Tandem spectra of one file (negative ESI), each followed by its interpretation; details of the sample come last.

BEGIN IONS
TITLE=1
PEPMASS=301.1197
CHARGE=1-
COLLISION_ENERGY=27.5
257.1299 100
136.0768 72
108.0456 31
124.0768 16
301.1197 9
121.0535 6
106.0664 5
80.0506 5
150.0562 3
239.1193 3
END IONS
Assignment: Best ion formula, uncertain: C16H17N2O4-. Estimated probability 0.51.
Annotated peaks: m/z 80.0506 C5H6N- | m/z 106.0664 C7H8N- | m/z 108.0456 C6H6NO- | m/z 124.0768 C7H10NO- | m/z 136.0768 C8H10NO- | m/z 257.1299 C15H17N2O2- loss of CO2 | m/z 301.1197 C16H17N2O4- (precursor)

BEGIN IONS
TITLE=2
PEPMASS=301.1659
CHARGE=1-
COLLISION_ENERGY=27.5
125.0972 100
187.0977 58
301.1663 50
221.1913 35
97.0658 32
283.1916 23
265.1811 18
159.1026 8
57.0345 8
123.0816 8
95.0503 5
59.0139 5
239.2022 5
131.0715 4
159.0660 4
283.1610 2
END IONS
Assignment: Ion C15H25O6-, likely [M-H]- of C15H26O6; structure open. Estimated probability 0.97.
Annotated peaks: m/z 57.0345 C3H5O- | m/z 59.0139 C2H3O2- | m/z 95.0503 C6H7O- | m/z 97.0658 C6H9O- | m/z 123.0816 C8H11O- | m/z 125.0972 C8H13O- | m/z 131.0715 C6H11O3- | m/z 159.0660 C7H11O4- | m/z 159.1026 C8H15O3- | m/z 187.0977 C9H15O4- | m/z 301.1663 C15H25O6- (precursor)
Candidates for C15H26O6 [M-H]-, with the chance of each: O=C(O)CCCCCCCC(=O)OCCCCCC(=O)O (in silico) (0.12) | other (0.88)

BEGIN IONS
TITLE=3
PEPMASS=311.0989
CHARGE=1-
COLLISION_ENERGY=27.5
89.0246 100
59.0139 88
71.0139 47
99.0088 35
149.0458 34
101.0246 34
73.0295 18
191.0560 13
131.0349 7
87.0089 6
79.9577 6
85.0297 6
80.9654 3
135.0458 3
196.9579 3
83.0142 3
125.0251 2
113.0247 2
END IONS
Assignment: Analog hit: Melibiose | OCC1OC(OCC2OC(O)C(O)C(O)C2O)C(O)C(O)C1O | [M-H]- | delta -30.0106 | -CH2O. Formula C11H20O10, [M-H]-. The link is tentative. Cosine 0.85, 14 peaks.
Annotated peaks: m/z 59.0139 C2H3O2- | m/z 71.0139 C3H3O2- | m/z 73.0295 C3H5O2- | m/z 83.0142 C4H3O2- | m/z 85.0297 C4H5O2- | m/z 87.0089 C3H3O3- | m/z 89.0246 C3H5O3- | m/z 101.0246 C4H5O3- | m/z 113.0247 C5H5O3- | m/z 125.0251 C6H5O3- | m/z 131.0349 C5H7O4- | m/z 149.0458 C5H9O5- | m/z 191.0560 C7H11O6-

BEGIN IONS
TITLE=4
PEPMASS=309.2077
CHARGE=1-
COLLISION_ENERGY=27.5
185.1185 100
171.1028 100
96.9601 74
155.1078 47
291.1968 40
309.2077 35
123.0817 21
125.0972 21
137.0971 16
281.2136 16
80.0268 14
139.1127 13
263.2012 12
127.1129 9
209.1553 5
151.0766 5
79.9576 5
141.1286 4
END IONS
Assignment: Ion formula C18H29O4-; adduct and structure open. Estimated probability 1.00.
Annotated peaks: m/z 80.0268 C5H4O-• | m/z 123.0817 C8H11O- | m/z 125.0972 C8H13O- | m/z 127.1129 C8H15O- | m/z 137.0971 C9H13O- | m/z 139.1127 C9H15O- | m/z 141.1286 C9H17O- | m/z 151.0766 C9H11O2- | m/z 155.1078 C9H15O2- | m/z 171.1028 C9H15O3- | m/z 185.1185 C10H17O3- | m/z 209.1553 C13H21O2- | m/z 263.2012 C17H27O2- loss of CH2O2 | m/z 291.1968 C18H27O3- loss of H2O | m/z 309.2077 C18H29O4- (precursor)

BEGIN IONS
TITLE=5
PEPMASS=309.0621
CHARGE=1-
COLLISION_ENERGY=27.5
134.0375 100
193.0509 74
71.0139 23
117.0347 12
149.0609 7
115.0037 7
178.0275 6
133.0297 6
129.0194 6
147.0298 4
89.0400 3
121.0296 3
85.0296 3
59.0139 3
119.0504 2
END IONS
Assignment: [M-H]- of feruloyl malate (C14H14O8); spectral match. COc1cc(C=CC(=O)OC(CC(=O)O)C(=O)O)ccc1O. Belongs to Phenylpropanoids and polyketides > Cinnamic acids and derivatives. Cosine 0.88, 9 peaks.
Annotated peaks: m/z 71.0139 C3H3O2- | m/z 89.0400 C7H5- | m/z 115.0037 C4H3O4- | m/z 117.0347 C8H5O- | m/z 133.0297 C8H5O2- | m/z 134.0375 C8H6O2-• | m/z 149.0609 C9H9O2- | m/z 193.0509 C10H9O4-

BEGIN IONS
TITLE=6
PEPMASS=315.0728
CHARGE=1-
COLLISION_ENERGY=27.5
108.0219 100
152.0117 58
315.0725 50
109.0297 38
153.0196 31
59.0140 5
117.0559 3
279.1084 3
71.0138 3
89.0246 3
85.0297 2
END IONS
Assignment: Ion C13H15O9-, likely [M-H]- of C13H16O9; structure open. Class: Organooxygen compounds. Estimated probability 1.00.
Annotated peaks: m/z 59.0140 C2H3O2- | m/z 108.0219 C6H4O2-• | m/z 109.0297 C6H5O2- | m/z 152.0117 C7H4O4-• | m/z 153.0196 C7H5O4- | m/z 315.0725 C13H15O9- (precursor)
Candidates for C13H16O9 [M-H]-, with the chance of each: gentisic acid 5-O-beta-glucoside, O=C(O)c1cc(OC2OC(CO)C(O)C(O)C2O)ccc1O (0.15) | Protocatechuic acid 4-O-beta-glucoside, O=C(O)c1ccc(OC2OC(CO)C(O)C(O)C2O)c(O)c1 (0.04) | 2,3-dihydroxybenzoic acid 3-O-glucoside, O=C(O)c1cccc(OC2OC(CO)C(O)C(O)C2O)c1O (0.03) | 2,5-dihydroxybenzoic acid 2-O-glucoside, O=C(O)c1cc(O)ccc1OC1OC(CO)C(O)C(O)C1O (0.03) | other (0.75)

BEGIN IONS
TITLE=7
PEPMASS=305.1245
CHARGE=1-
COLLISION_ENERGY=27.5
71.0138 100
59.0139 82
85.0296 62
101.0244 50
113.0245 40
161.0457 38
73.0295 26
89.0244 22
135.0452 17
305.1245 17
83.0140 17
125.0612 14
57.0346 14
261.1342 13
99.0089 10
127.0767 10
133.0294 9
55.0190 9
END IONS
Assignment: Ion C13H21O8-, likely [M-H]- of C13H22O8; structure open. Estimated probability 0.97.
Annotated peaks: m/z 55.0190 C3H3O- | m/z 57.0346 C3H5O- | m/z 59.0139 C2H3O2- | m/z 71.0138 C3H3O2- | m/z 73.0295 C3H5O2- | m/z 83.0140 C4H3O2- | m/z 85.0296 C4H5O2- | m/z 89.0244 C3H5O3- | m/z 99.0089 C4H3O3- | m/z 101.0244 C4H5O3- | m/z 113.0245 C5H5O3- | m/z 125.0612 C7H9O2- | m/z 127.0767 C7H11O2- | m/z 133.0294 C8H5O2- | m/z 135.0452 C8H7O2- | m/z 161.0457 C6H9O5- | m/z 261.1342 C12H21O6- loss of CO2 | m/z 305.1245 C13H21O8- (precursor)

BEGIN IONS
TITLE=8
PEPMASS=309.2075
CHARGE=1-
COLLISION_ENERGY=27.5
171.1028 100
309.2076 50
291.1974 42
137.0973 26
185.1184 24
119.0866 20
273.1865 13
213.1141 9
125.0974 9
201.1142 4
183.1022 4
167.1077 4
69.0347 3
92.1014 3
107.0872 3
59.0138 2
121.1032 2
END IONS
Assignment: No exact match. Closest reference: FA 18:2;O3 ([M-H]- 327.2177), shifted by -18.0106 (-H2O). That gives C18H29O4-. Most simply water lost: an anhydro form, or an in-source dehydration ion of the same compound, position undetermined. The link is tentative. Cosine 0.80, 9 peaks.
Annotated peaks: m/z 59.0138 C2H3O2- | m/z 69.0347 C4H5O- | m/z 107.0872 C8H11- | m/z 119.0866 C9H11- | m/z 125.0974 C8H13O- | m/z 137.0973 C9H13O- | m/z 167.1077 C10H15O2- | m/z 171.1028 C9H15O3- | m/z 183.1022 C10H15O3- | m/z 185.1184 C10H17O3- | m/z 201.1142 C10H17O4- | m/z 213.1141 C11H17O4- loss of C7H12 | m/z 273.1865 C18H25O2- loss of 2 H2O | m/z 291.1974 C18H27O3- loss of H2O | m/z 309.2076 C18H29O4- (precursor)

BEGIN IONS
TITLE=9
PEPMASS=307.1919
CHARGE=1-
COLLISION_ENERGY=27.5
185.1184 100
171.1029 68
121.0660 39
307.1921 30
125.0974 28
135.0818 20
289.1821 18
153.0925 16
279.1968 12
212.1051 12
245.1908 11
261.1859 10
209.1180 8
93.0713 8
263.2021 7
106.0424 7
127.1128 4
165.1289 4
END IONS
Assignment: Ion formula C18H27O4-; adduct and structure open. Estimated probability 1.00.
Annotated peaks: m/z 93.0713 C7H9- | m/z 121.0660 C8H9O- | m/z 125.0974 C8H13O- | m/z 135.0818 C9H11O- | m/z 153.0925 C9H13O2- | m/z 171.1029 C9H15O3- | m/z 185.1184 C10H17O3- | m/z 209.1180 C12H17O3- loss of C6H10O | m/z 212.1051 C11H16O4-• | m/z 245.1908 C17H25O- loss of CH2O3 | m/z 261.1859 C17H25O2- loss of CH2O2 | m/z 263.2021 C17H27O2- loss of CO2 | m/z 279.1968 C17H27O3- loss of CO | m/z 289.1821 C18H25O3- loss of H2O | m/z 307.1921 C18H27O4- (precursor)

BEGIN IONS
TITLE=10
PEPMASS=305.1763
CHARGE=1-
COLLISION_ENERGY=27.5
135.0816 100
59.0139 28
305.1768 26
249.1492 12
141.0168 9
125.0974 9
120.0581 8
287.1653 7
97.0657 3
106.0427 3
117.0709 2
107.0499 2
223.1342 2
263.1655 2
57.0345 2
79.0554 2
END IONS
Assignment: Ion C18H25O4-, likely [M-H]- of C18H26O4; structure open. Estimated probability 0.95.
Annotated peaks: m/z 59.0139 C2H3O2- | m/z 125.0974 C8H13O- | m/z 135.0816 C9H11O- | m/z 249.1492 C15H21O3- loss of C3H4O | m/z 287.1653 C18H23O3- loss of H2O | m/z 305.1768 C18H25O4- (precursor)

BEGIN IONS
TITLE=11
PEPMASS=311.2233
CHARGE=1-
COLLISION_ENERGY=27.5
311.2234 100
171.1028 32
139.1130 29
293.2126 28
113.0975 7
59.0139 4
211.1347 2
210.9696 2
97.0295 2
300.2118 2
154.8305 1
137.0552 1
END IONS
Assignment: Ion formula C18H31O4-; adduct and structure open. Estimated probability 1.00.
Annotated peaks: m/z 59.0139 C2H3O2- | m/z 97.0295 C5H5O2- | m/z 113.0975 C7H13O- | m/z 139.1130 C9H15O- | m/z 171.1028 C9H15O3- | m/z 211.1347 C12H19O3- | m/z 293.2126 C18H29O3- loss of H2O | m/z 311.2234 C18H31O4- (precursor)

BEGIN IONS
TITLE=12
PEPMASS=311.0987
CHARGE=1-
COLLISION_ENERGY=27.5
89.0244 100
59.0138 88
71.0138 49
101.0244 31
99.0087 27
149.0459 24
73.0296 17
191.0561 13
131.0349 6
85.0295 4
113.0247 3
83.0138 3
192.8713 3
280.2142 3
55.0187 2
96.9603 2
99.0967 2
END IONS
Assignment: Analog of Melibiose (OCC1OC(OCC2OC(O)C(O)C(O)C2O)C(O)C(O)C1O); mass difference -30.0106, -CH2O. So [M-H]- of C11H20O10. Treat the relationship as a lead only. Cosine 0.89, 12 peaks.
Annotated peaks: m/z 55.0187 C3H3O- | m/z 59.0138 C2H3O2- | m/z 71.0138 C3H3O2- | m/z 73.0296 C3H5O2- | m/z 83.0138 C4H3O2- | m/z 85.0295 C4H5O2- | m/z 89.0244 C3H5O3- | m/z 101.0244 C4H5O3- | m/z 113.0247 C5H5O3- | m/z 131.0349 C5H7O4- | m/z 149.0459 C5H9O5- | m/z 191.0561 C7H11O6-

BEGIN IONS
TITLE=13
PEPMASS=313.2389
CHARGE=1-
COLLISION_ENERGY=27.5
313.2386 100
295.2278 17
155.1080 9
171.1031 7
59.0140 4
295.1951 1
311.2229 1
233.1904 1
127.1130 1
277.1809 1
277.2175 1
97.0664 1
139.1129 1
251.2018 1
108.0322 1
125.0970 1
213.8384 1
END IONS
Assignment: Ion formula C18H33O4-; adduct and structure open. Class: Fatty Acyls. Estimated probability 1.00.
Annotated peaks: m/z 59.0140 C2H3O2- | m/z 127.1130 C8H15O- | m/z 155.1080 C9H15O2- | m/z 171.1031 C9H15O3- | m/z 233.1904 C16H25O- loss of C2H8O3 | m/z 277.2175 C18H29O2- loss of 2 H2O | m/z 295.2278 C18H31O3- loss of H2O | m/z 313.2386 C18H33O4- (precursor)

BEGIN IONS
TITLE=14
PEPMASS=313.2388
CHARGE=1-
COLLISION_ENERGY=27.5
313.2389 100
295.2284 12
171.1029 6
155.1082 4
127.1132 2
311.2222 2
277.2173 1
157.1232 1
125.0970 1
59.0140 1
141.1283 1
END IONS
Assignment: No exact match. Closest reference: FA 18:2;O ([M-H]- 295.2279), shifted by +18.0106 (+H2O). That gives C18H33O4-. Reads as water added: a hydrated form, or a less dehydrated ion of the same compound. Treat the relationship as a lead only. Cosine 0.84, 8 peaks.
Annotated peaks: m/z 125.0970 C8H13O- | m/z 127.1132 C8H15O- | m/z 141.1283 C9H17O- | m/z 155.1082 C9H15O2- | m/z 171.1029 C9H15O3- | m/z 277.2173 C18H29O2- loss of 2 H2O | m/z 295.2284 C18H31O3- loss of H2O | m/z 313.2389 C18H33O4- (precursor)

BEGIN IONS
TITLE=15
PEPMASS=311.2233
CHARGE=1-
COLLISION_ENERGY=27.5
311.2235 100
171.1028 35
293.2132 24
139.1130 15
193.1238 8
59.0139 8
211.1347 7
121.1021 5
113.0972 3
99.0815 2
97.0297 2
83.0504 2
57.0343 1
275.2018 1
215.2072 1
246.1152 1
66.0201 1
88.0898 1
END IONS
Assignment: Ion formula C18H31O4-; adduct and structure open. Class: Fatty Acyls. Estimated probability 1.00.
Annotated peaks: m/z 57.0343 C3H5O- | m/z 59.0139 C2H3O2- | m/z 83.0504 C5H7O- | m/z 97.0297 C5H5O2- | m/z 99.0815 C6H11O- | m/z 113.0972 C7H13O- | m/z 121.1021 C9H13- | m/z 139.1130 C9H15O- | m/z 171.1028 C9H15O3- | m/z 193.1238 C12H17O2- | m/z 211.1347 C12H19O3- | m/z 275.2018 C18H27O2- loss of 2 H2O | m/z 293.2132 C18H29O3- loss of H2O | m/z 311.2235 C18H31O4- (precursor)

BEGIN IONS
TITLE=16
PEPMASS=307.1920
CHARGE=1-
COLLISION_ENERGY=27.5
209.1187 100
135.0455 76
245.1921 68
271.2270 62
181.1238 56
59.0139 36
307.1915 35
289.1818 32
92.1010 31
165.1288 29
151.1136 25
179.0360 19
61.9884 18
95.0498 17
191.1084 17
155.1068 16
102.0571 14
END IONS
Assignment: Ion formula C18H27O4-; adduct and structure open. Estimated probability 1.00.
Annotated peaks: m/z 59.0139 C2H3O2- | m/z 95.0498 C6H7O- | m/z 135.0455 C8H7O2- | m/z 151.1136 C10H15O- | m/z 165.1288 C11H17O- | m/z 179.0360 C9H7O4- | m/z 181.1238 C11H17O2- | m/z 191.1084 C12H15O2- | m/z 209.1187 C12H17O3- loss of C6H10O | m/z 245.1921 C17H25O- loss of CH2O3 | m/z 289.1818 C18H25O3- loss of H2O | m/z 307.1915 C18H27O4- (precursor)

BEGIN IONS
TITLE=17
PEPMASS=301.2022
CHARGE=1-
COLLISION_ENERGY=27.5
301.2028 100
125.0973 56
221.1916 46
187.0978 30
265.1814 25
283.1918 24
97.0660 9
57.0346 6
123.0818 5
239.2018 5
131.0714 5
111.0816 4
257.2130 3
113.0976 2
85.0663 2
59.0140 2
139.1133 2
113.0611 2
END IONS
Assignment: Ion C16H29O5-, likely [M-H]- of C16H30O5; structure open. Estimated probability 0.99.
Annotated peaks: m/z 57.0346 C3H5O- | m/z 97.0660 C6H9O- | m/z 111.0816 C7H11O- | m/z 123.0818 C8H11O- | m/z 125.0973 C8H13O- | m/z 131.0714 C6H11O3- | m/z 187.0978 C9H15O4- | m/z 221.1916 C15H25O- loss of CH4O4 | m/z 239.2018 C15H27O2- loss of CH2O3 | m/z 257.2130 C15H29O3- loss of CO2 | m/z 265.1814 C16H25O3- loss of 2 H2O | m/z 283.1918 C16H27O4- loss of H2O | m/z 301.2028 C16H29O5- (precursor)

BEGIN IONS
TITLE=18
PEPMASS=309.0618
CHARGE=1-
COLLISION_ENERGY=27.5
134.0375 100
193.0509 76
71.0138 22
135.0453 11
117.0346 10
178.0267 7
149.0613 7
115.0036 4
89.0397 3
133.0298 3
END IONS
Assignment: [M-H]-, C14H14O8, COc1cc(C=CC(=O)OC(CC(=O)O)C(=O)O)ccc1O, feruloyl malate [level 2] Stereochemistry is not determined. Compound class: Cinnamic acids and derivatives. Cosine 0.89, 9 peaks.
Annotated peaks: m/z 71.0138 C3H3O2- | m/z 89.0397 C7H5- | m/z 115.0036 C4H3O4- | m/z 117.0346 C8H5O- | m/z 133.0298 C8H5O2- | m/z 134.0375 C8H6O2-• | m/z 149.0613 C9H9O2- | m/z 193.0509 C10H9O4-

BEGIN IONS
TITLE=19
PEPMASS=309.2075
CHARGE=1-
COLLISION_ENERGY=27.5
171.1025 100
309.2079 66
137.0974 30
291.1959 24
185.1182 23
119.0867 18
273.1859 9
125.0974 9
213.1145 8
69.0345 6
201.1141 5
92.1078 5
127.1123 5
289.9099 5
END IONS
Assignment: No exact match. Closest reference: FA 18:2;O3 ([M-H]- 327.2177), shifted by -18.0106 (-H2O). That gives C18H29O4-. Reads as water lost: an anhydro form, or an in-source dehydration ion of the same compound. The link is tentative. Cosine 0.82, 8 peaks.
Annotated peaks: m/z 69.0345 C4H5O- | m/z 119.0867 C9H11- | m/z 125.0974 C8H13O- | m/z 137.0974 C9H13O- | m/z 171.1025 C9H15O3- | m/z 185.1182 C10H17O3- | m/z 201.1141 C10H17O4- | m/z 273.1859 C18H25O2- loss of 2 H2O | m/z 291.1959 C18H27O3- loss of H2O | m/z 309.2079 C18H29O4- (precursor)

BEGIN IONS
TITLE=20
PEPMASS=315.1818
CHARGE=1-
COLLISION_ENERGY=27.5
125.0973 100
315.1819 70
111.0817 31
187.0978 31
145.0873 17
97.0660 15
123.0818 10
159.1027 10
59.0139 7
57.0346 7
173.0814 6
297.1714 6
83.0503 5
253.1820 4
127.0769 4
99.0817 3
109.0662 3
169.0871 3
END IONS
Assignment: Ion C16H27O6-, likely [M-H]- of C16H28O6; structure open. Class: Fatty Acyls. Estimated probability 0.99.
Annotated peaks: m/z 57.0346 C3H5O- | m/z 59.0139 C2H3O2- | m/z 83.0503 C5H7O- | m/z 97.0660 C6H9O- | m/z 111.0817 C7H11O- | m/z 123.0818 C8H11O- | m/z 125.0973 C8H13O- | m/z 145.0873 C7H13O3- | m/z 159.1027 C8H15O3- | m/z 173.0814 C8H13O4- | m/z 187.0978 C9H15O4- | m/z 253.1820 C15H25O3- loss of CH2O3 | m/z 297.1714 C16H25O5- loss of H2O | m/z 315.1819 C16H27O6- (precursor)
Candidates for C16H28O6 [M-H]-, with the chance of each: O=C(O)CCCCCC1COOC2(CCCCCC2)OOC1 (0.07) | O=C(O)CCCCCCCC(=O)OCCCCCCC(=O)O (in silico) (0.05) | other (0.88)

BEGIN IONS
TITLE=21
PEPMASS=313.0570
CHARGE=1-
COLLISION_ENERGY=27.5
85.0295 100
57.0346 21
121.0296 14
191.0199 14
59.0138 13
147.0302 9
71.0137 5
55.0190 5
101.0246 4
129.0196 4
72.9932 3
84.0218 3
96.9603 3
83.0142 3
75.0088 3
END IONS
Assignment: Ion C13H13O9-, likely [M-H]- of C13H14O9; structure open. Class: Organooxygen compounds. Estimated probability 0.99.
Annotated peaks: m/z 55.0190 C3H3O- | m/z 57.0346 C3H5O- | m/z 59.0138 C2H3O2- | m/z 71.0137 C3H3O2- | m/z 85.0295 C4H5O2- | m/z 121.0296 C7H5O2- | m/z 147.0302 C5H7O5- | m/z 191.0199 C6H7O7-
Candidates for C13H14O9 [M-H]-, with the chance of each: 2-benzoyloxy-3,4,5-trihydroxyhexanedioic acid, O=C(OC(C(=O)O)C(O)C(O)C(O)C(=O)O)c1ccccc1 (0.46) | other (0.54)

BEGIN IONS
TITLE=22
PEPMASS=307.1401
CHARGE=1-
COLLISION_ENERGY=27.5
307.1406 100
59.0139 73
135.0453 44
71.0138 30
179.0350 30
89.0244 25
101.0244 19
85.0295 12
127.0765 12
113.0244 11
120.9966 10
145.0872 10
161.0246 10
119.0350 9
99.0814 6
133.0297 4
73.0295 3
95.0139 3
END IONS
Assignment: Ion C13H23O8-, likely [M-H]- of C13H24O8; structure open. Class: Fatty Acyls. Estimated probability 0.98.
Annotated peaks: m/z 59.0139 C2H3O2- | m/z 71.0138 C3H3O2- | m/z 73.0295 C3H5O2- | m/z 85.0295 C4H5O2- | m/z 89.0244 C3H5O3- | m/z 95.0139 C5H3O2- | m/z 99.0814 C6H11O- | m/z 101.0244 C4H5O3- | m/z 113.0244 C5H5O3- | m/z 119.0350 C4H7O4- | m/z 127.0765 C7H11O2- | m/z 133.0297 C8H5O2- | m/z 135.0453 C8H7O2- | m/z 145.0872 C7H13O3- | m/z 161.0246 C9H5O3- | m/z 307.1406 C13H23O8- (precursor)

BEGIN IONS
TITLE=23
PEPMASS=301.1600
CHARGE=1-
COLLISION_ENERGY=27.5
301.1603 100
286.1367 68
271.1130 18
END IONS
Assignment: Ion C22H21O-, likely [M-H]- of C22H22O; structure open. Estimated probability 0.90.
Annotated peaks: m/z 271.1130 C20H15O- loss of C2H6 | m/z 286.1367 C21H18O-• | m/z 301.1603 C22H21O- (precursor)

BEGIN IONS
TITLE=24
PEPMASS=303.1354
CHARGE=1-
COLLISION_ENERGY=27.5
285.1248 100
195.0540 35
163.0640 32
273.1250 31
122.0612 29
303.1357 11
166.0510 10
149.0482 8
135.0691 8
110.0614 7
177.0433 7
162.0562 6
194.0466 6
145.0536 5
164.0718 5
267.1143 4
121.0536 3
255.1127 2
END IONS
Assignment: Ion C16H19N2O4-, likely [M-H]- of C16H20N2O4; structure open. Estimated probability 0.77.
Annotated peaks: m/z 110.0614 C6H8NO- | m/z 122.0612 C7H8NO- | m/z 162.0562 C9H8NO2- | m/z 163.0640 C9H9NO2-• | m/z 164.0718 C9H10NO2- | m/z 166.0510 C8H8NO3- | m/z 194.0466 C9H8NO4- | m/z 195.0540 C9H9NO4-• | m/z 273.1250 C15H17N2O3- loss of CH2O | m/z 285.1248 C16H17N2O3- loss of H2O | m/z 303.1357 C16H19N2O4- (precursor)

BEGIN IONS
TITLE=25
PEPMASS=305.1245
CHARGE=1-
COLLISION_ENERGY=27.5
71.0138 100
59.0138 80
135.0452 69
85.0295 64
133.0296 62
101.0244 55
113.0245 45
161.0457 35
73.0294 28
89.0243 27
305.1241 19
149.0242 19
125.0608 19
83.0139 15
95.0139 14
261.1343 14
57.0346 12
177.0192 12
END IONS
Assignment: Ion C13H21O8-, likely [M-H]- of C13H22O8; structure open. Estimated probability 0.97.
Annotated peaks: m/z 57.0346 C3H5O- | m/z 59.0138 C2H3O2- | m/z 71.0138 C3H3O2- | m/z 73.0294 C3H5O2- | m/z 83.0139 C4H3O2- | m/z 85.0295 C4H5O2- | m/z 89.0243 C3H5O3- | m/z 95.0139 C5H3O2- | m/z 101.0244 C4H5O3- | m/z 113.0245 C5H5O3- | m/z 125.0608 C7H9O2- | m/z 133.0296 C8H5O2- | m/z 135.0452 C8H7O2- | m/z 149.0242 C8H5O3- | m/z 161.0457 C6H9O5- | m/z 261.1343 C12H21O6- loss of CO2 | m/z 305.1241 C13H21O8- (precursor)

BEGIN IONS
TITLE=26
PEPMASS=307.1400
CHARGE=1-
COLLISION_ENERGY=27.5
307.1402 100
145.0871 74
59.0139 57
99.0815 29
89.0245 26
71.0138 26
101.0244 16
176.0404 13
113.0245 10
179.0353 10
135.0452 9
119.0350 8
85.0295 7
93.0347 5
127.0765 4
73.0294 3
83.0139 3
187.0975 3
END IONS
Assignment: Ion C13H23O8-, likely [M-H]- of C13H24O8; structure open. Class: Fatty Acyls. Estimated probability 0.98.
Annotated peaks: m/z 59.0139 C2H3O2- | m/z 71.0138 C3H3O2- | m/z 73.0294 C3H5O2- | m/z 83.0139 C4H3O2- | m/z 85.0295 C4H5O2- | m/z 89.0245 C3H5O3- | m/z 93.0347 C6H5O- | m/z 99.0815 C6H11O- | m/z 101.0244 C4H5O3- | m/z 113.0245 C5H5O3- | m/z 119.0350 C4H7O4- | m/z 127.0765 C7H11O2- | m/z 135.0452 C8H7O2- | m/z 145.0871 C7H13O3- | m/z 187.0975 C9H15O4- | m/z 307.1402 C13H23O8- (precursor)

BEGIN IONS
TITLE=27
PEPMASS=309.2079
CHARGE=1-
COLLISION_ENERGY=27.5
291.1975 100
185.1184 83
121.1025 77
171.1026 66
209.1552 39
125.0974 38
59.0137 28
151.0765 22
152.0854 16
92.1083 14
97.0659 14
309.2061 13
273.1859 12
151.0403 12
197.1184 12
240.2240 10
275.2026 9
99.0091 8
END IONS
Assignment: Ion formula C18H29O4-; adduct and structure open. Class: Fatty Acyls. Estimated probability 1.00.
Annotated peaks: m/z 59.0137 C2H3O2- | m/z 97.0659 C6H9O- | m/z 99.0091 C4H3O3- | m/z 121.1025 C9H13- | m/z 125.0974 C8H13O- | m/z 151.0403 C8H7O3- | m/z 151.0765 C9H11O2- | m/z 152.0854 C9H12O2-• | m/z 171.1026 C9H15O3- | m/z 185.1184 C10H17O3- | m/z 197.1184 C11H17O3- | m/z 209.1552 C13H21O2- | m/z 273.1859 C18H25O2- loss of 2 H2O | m/z 291.1975 C18H27O3- loss of H2O | m/z 309.2061 C18H29O4- (precursor)

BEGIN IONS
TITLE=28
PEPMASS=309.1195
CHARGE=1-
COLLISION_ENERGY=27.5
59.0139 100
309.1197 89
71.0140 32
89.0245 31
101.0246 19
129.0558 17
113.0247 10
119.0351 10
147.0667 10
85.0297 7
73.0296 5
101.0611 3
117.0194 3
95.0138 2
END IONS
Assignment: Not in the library, but it fragments like Trehalose (OCC1OC(OC2OC(CO)C(O)C(O)C2O)C(O)C(O)C1O) offset by -31.9898 = -O2. Formula C12H22O9, [M-H]-. Suggests two oxygens fewer.
Annotated peaks: m/z 59.0139 C2H3O2- | m/z 71.0140 C3H3O2- | m/z 73.0296 C3H5O2- | m/z 85.0297 C4H5O2- | m/z 89.0245 C3H5O3- | m/z 95.0138 C5H3O2- | m/z 101.0246 C4H5O3- | m/z 113.0247 C5H5O3- | m/z 119.0351 C4H7O4- | m/z 129.0558 C6H9O3- | m/z 147.0667 C6H11O4- | m/z 309.1197 C12H21O9- (precursor)

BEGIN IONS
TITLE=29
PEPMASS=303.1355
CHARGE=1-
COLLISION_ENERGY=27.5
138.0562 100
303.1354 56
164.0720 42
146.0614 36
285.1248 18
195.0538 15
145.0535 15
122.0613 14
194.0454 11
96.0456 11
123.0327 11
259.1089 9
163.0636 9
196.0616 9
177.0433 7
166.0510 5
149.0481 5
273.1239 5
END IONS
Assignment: Ion formula C16H19N2O4-; adduct and structure open. Estimated probability 0.98.
Annotated peaks: m/z 96.0456 C5H6NO- | m/z 122.0613 C7H8NO- | m/z 123.0327 C6H5NO2-• | m/z 138.0562 C7H8NO2- | m/z 145.0535 C9H7NO-• | m/z 146.0614 C9H8NO- | m/z 164.0720 C9H10NO2- | m/z 166.0510 C8H8NO3- | m/z 194.0454 C9H8NO4- | m/z 195.0538 C9H9NO4-• | m/z 196.0616 C9H10NO4- | m/z 259.1089 C14H15N2O3- loss of C2H4O | m/z 273.1239 C15H17N2O3- loss of CH2O | m/z 285.1248 C16H17N2O3- loss of H2O | m/z 303.1354 C16H19N2O4- (precursor)

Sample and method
Species named by the depositors: Crataegus pinnatifida
MS platform: Q Exactive
Dataset: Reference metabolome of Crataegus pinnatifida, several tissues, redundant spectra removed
